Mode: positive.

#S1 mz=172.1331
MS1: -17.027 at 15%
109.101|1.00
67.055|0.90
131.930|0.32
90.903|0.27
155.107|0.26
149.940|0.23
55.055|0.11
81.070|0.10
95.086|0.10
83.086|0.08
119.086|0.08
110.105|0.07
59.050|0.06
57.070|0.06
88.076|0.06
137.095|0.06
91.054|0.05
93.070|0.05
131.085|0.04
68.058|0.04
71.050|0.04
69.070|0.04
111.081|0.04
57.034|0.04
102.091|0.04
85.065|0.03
The ion is C9H18NO2+. Eluted at 381 s. Energy setting: 40.
Annotated peaks: 55.055: C4H7+ | 57.070: C4H9+ | 59.050: C3H7O+ | 67.055: C5H7+ | 69.070: C5H9+ | 71.050: C4H7O+ | 81.070: C6H9+ (loss of C3H9NO2) | 83.086: C6H11+ (loss of C3H7NO2) | 91.054: C7H7+ (loss of C2H11NO2) | 93.070: C7H9+ (loss of C2H9NO2) | 95.086: C7H11+ (loss of C2H7NO2) | 109.101: C8H13+ (loss of CH5NO2) | 111.081: C7H11O+ (loss of C2H7NO) | 119.086: C9H11+ (loss of 2 H2O + NH3) | 155.107: C9H15O2+ (loss of NH3)

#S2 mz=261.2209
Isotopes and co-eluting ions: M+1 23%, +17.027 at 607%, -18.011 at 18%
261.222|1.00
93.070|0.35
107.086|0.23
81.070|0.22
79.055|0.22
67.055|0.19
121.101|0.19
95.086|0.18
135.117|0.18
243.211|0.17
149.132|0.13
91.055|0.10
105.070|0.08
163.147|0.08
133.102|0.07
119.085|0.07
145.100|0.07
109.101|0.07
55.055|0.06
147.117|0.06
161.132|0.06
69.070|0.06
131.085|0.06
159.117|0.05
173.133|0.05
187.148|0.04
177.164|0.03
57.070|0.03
The ion is C18H29O+. Eluted at 383 s. Energy setting: 40.
Annotated peaks: 55.055: C4H7+ | 57.070: C4H9+ | 67.055: C5H7+ | 69.070: C5H9+ | 79.055: C6H7+ | 81.070: C6H9+ | 91.055: C7H7+ | 93.070: C7H9+ | 95.086: C7H11+ | 105.070: C8H9+ | 107.086: C8H11+ | 109.101: C8H13+ | 119.085: C9H11+ | 121.101: C9H13+ | 131.085: C10H11+ | 133.102: C10H13+ | 135.117: C10H15+ | 147.117: C11H15+ | 149.132: C11H17+ | 159.117: C12H15+ | 161.132: C12H17+ | 173.133: C13H17+ (loss of C5H12O) | 177.164: C13H21+ (loss of C5H8O) | 187.148: C14H19+ (loss of C4H10O) | 243.211: C18H27+ (loss of H2O) | 261.222: C18H29O+ precursor

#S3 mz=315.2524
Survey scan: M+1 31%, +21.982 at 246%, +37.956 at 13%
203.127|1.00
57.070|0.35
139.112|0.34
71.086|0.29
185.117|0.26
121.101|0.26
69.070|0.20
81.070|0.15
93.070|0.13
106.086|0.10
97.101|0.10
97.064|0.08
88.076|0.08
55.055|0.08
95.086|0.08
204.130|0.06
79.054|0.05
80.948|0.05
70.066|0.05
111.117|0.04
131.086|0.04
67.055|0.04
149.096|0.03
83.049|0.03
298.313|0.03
Likely formula C18H34O4 ([M+H]+, ion C18H35O4+). Class: Fatty Acyls. Eluted at 383 s. Energy setting: 40.
Structure candidates for C18H34O4 [M+H]+, most likely first: 10-(2-ethylhexoxy)-10-oxodecanoic acid, CCCCC(CC)COC(=O)CCCCCCCCC(=O)O, p=0.13 | Dibutyl sebacate, CCCCOC(=O)CCCCCCCCC(=O)OCCCC, p=0.10 | 10-octoxy-10-oxodecanoic acid, CCCCCCCCOC(=O)CCCCCCCCC(=O)O, p=0.05 | none of these, p=0.72
Annotated peaks: 55.055: C4H7+ | 57.070: C4H9+ | 67.055: C5H7+ | 69.070: C5H9+ | 71.086: C5H11+ | 79.054: C6H7+ | 81.070: C6H9+ | 93.070: C7H9+ | 95.086: C7H11+ | 97.064: C6H9O+ | 97.101: C7H13+ | 111.117: C8H15+ | 121.101: C9H13+ | 131.086: C10H11+ | 139.112: C9H15O+ | 185.117: C10H17O3+ | 203.127: C10H19O4+

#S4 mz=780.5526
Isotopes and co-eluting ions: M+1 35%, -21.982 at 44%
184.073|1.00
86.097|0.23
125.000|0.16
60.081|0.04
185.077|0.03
Fragments are those of a phosphatidylcholine. Mass fits PC 36:5, C44H78NO8P, as [M+H]+. Only the total of carbons and double bonds is known. Eluted at 384 s. Energy setting: 40.
Annotated peaks: 60.081: C3H10N+ | 86.097: C5H12N+ | 125.000: C2H6O4P+ | 184.073: C5H15NO4P+

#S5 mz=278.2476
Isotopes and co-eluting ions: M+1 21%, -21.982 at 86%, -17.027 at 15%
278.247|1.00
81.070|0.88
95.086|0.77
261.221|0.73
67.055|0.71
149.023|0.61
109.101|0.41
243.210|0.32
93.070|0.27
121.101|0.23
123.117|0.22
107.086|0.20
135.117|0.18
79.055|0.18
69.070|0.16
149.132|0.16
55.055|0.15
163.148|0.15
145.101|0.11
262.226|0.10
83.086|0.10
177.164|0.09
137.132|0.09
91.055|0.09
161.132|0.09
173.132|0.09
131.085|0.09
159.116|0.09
The ion is C18H32NO+. Eluted at 384 s. Energy setting: 40.
Annotated peaks: 55.055: C4H7+ | 67.055: C5H7+ | 69.070: C5H9+ | 79.055: C6H7+ | 81.070: C6H9+ | 83.086: C6H11+ | 91.055: C7H7+ | 93.070: C7H9+ | 95.086: C7H11+ | 107.086: C8H11+ | 109.101: C8H13+ | 121.101: C9H13+ | 123.117: C9H15+ | 131.085: C10H11+ | 135.117: C10H15+ | 137.132: C10H17+ | 145.101: C11H13+ | 149.132: C11H17+ | 161.132: C12H17+ | 163.148: C12H19+ | 177.164: C13H21+ | 243.210: C18H27+ (loss of H2O + NH3) | 261.221: C18H29O+ (loss of NH3) | 278.247: C18H32NO+ precursor

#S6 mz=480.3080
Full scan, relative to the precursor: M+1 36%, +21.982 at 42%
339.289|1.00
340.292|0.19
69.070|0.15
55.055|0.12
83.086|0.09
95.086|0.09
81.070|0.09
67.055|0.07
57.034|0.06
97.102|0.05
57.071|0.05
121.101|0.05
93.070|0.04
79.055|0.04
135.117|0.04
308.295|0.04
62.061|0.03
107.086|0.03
lysophosphatidylethanolamine; LPE 18:1; C23H46NO7P; [M+H]+. Eluted at 385 s. Energy setting: 40.
Annotated peaks: 55.055: C4H7+ | 57.034: C3H5O+ | 57.071: C4H9+ | 67.055: C5H7+ | 69.070: C5H9+ | 81.070: C6H9+ | 83.086: C6H11+ | 95.086: C7H11+ | 97.102: C7H13+ | 121.101: C9H13+ | 339.289: C21H39O3+

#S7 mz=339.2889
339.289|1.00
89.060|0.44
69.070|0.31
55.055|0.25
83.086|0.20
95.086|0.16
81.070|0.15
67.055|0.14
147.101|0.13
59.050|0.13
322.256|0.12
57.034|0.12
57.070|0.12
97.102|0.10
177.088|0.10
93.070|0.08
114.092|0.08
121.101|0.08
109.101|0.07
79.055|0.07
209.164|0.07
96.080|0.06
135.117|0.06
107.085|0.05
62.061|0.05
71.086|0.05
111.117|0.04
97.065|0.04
The ion is C21H39O3+. May be an in-source fragment. Eluted at 385 s. Energy setting: 40.
Annotated peaks: 55.055: C4H7+ | 57.034: C3H5O+ | 57.070: C4H9+ | 59.050: C3H7O+ | 67.055: C5H7+ | 69.070: C5H9+ | 71.086: C5H11+ | 79.055: C6H7+ | 81.070: C6H9+ | 83.086: C6H11+ | 93.070: C7H9+ | 95.086: C7H11+ | 97.065: C6H9O+ | 97.102: C7H13+ | 107.085: C8H11+ | 109.101: C8H13+ | 111.117: C8H15+ | 121.101: C9H13+ | 135.117: C10H15+ | 147.101: C7H15O3+ | 339.289: C21H39O3+ precursor

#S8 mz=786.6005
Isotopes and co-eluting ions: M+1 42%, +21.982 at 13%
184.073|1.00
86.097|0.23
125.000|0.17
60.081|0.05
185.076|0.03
phosphatidylcholine; PC 36:2; C44H84NO8P; [M+H]+. Eluted at 385 s. Energy setting: 40.
Annotated peaks: 60.081: C3H10N+ | 86.097: C5H12N+ | 125.000: C2H6O4P+ | 184.073: C5H15NO4P+

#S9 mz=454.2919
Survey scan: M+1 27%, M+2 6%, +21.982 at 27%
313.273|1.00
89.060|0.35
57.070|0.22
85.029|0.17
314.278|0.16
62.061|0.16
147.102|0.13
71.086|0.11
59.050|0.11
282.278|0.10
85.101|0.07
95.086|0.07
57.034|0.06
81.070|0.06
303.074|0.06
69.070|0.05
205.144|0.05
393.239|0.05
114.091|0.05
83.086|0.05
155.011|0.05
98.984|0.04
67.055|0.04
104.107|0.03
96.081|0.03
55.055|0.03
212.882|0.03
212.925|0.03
[M+H]+ of LPE 16:0, C21H44NO7P (rule-based lipid annotation). Eluted at 385 s. Energy setting: 40.
Annotated peaks: 57.034: C3H5O+ | 57.070: C4H9+ | 59.050: C3H7O+ | 62.061: C2H8NO+ | 69.070: C5H9+ | 71.086: C5H11+ | 81.070: C6H9+ | 83.086: C6H11+ | 85.029: C4H5O2+ | 85.101: C6H13+ | 89.060: C4H9O2+ | 95.086: C7H11+ | 98.984: H4O4P+ | 114.091: C6H12NO+ | 147.102: C7H15O3+ | 155.011: C3H8O5P+ | 205.144: C10H21O4+ | 313.273: C19H37O3+

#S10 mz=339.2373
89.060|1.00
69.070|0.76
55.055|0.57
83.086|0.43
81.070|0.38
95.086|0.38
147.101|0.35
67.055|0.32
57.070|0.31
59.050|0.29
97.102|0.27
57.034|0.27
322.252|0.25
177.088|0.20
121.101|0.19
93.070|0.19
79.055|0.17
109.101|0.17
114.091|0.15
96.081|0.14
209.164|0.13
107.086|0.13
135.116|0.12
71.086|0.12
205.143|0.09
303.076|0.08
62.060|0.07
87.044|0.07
Likely formula C16H34O7 ([M+H]+, ion C16H35O7+). Class: Organooxygen compounds. Eluted at 385 s. Energy setting: 40.
Structure candidates for C16H34O7 [M+H]+, most likely first: CC(O)COC(C)COC(C)COC(C)COCCOCCO, p=0.09 | CC(CO)OCC(C)OCC(C)OCC(C)OCCOCCO (in silico), p=0.03 | none of these, p=0.88
Annotated peaks: 55.055: C4H7+ | 57.034: C3H5O+ | 57.070: C4H9+ | 59.050: C3H7O+ | 67.055: C5H7+ | 69.070: C5H9+ | 71.086: C5H11+ | 79.055: C6H7+ | 81.070: C6H9+ | 83.086: C6H11+ | 87.044: C4H7O2+ | 89.060: C4H9O2+ | 93.070: C7H9+ | 95.086: C7H11+ | 97.102: C7H13+ | 107.086: C8H11+ | 109.101: C8H13+ | 121.101: C9H13+ | 135.116: C10H15+ | 147.101: C7H15O3+ | 205.143: C10H21O4+

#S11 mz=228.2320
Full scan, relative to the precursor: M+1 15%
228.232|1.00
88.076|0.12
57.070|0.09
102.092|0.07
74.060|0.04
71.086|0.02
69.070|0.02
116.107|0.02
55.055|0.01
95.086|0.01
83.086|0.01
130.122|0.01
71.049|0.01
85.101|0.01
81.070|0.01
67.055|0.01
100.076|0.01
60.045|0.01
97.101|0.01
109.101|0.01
[M+H]+ of C14H29NO: Tetradecanamide, CCCCCCCCCCCCCC(N)=O, or an isomer much like it. Class: Fatty Acyls. Eluted at 386 s. Energy setting: 40.
Structure candidates for C14H29NO [M+H]+, most likely first: Tetradecanamide, CCCCCCCCCCCCCC(N)=O, p=0.93 | none of these, p=0.07
Annotated peaks: 55.055: C4H7+ | 57.070: C4H9+ | 60.045: C2H6NO+ | 67.055: C5H7+ | 69.070: C5H9+ | 71.049: C4H7O+ | 71.086: C5H11+ | 74.060: C3H8NO+ | 81.070: C6H9+ | 83.086: C6H11+ | 85.101: C6H13+ | 88.076: C4H10NO+ | 95.086: C7H11+ | 97.101: C7H13+ | 100.076: C5H10NO+ | 102.092: C5H12NO+ | 109.101: C8H13+ | 116.107: C6H14NO+ | 130.122: C7H16NO+ (loss of C7H14) | 228.232: C14H30NO+ precursor

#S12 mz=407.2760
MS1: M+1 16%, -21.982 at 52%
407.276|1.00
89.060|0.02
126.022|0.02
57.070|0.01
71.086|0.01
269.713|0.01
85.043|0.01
The ion is C22H40NaO5+. This ion alone may not settle the call. Eluted at 386 s. Energy setting: 40.
Annotated peaks: 57.070: C4H9+ | 71.086: C5H11+ | 407.276: C22H40NaO5+ precursor

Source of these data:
Species: Homo sapiens
Mass spectrometer: Thermo Orbitrap Exploris 120
Material: whole blood
Method: positive ion mode, C18
Run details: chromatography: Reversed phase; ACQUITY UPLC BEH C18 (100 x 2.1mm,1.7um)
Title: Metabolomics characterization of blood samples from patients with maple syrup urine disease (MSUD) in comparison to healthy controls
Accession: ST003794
